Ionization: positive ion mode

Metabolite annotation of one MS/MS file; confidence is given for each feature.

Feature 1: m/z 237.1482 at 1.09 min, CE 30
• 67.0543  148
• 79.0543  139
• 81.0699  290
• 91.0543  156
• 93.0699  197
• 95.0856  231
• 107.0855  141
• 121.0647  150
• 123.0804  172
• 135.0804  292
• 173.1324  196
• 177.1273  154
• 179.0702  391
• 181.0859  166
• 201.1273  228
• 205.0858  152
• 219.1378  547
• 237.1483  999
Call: Ion formula C14H21O3+; adduct and structure open. Estimated probability 0.99.
Peak formulas, by exact mass: 237.1483 = C14H21O3+ (precursor); 219.1378 = C14H19O2+; 201.1273 = C14H17O+; 181.0859 = C10H13O3+; 179.0702 = C10H11O3+; 177.1273 = C12H17O+; 173.1324 = C13H17+; 135.0804 = C9H11O+; 123.0804 = C8H11O+; 121.0647 = C8H9O+; 107.0855 = C8H11+; 95.0856 = C7H11+; 93.0699 = C7H9+; 91.0543 = C7H7+; 81.0699 = C6H9+; 79.0543 = C6H7+; 67.0543 = C5H7+

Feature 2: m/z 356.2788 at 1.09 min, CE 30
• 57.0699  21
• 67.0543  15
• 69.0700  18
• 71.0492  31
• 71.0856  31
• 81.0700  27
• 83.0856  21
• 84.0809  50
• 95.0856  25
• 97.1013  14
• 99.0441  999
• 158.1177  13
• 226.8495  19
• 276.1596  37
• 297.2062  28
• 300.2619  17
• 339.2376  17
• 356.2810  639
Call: Ion formula C20H38NO4+; adduct and structure open. Estimated probability 0.95.
Peak formulas, by exact mass: 356.2810 = C20H38NO4+ (precursor); 99.0441 = C5H7O2+; 84.0809 = C5H10N+

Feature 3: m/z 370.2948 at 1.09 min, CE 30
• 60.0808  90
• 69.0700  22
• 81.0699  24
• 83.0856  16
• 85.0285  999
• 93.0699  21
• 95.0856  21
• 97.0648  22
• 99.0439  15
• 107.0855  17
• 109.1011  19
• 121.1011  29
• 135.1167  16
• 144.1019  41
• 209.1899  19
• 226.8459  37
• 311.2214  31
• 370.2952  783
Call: acylcarnitine; CAR 14:1; C21H39NO4; [M+H]+. Double-bond position and branching are not determined.
Peak formulas, by exact mass: 370.2952 = C21H40NO4+ (precursor); 144.1019 = C7H14NO2+; 85.0285 = C4H5O2+; 60.0808 = C3H10N+
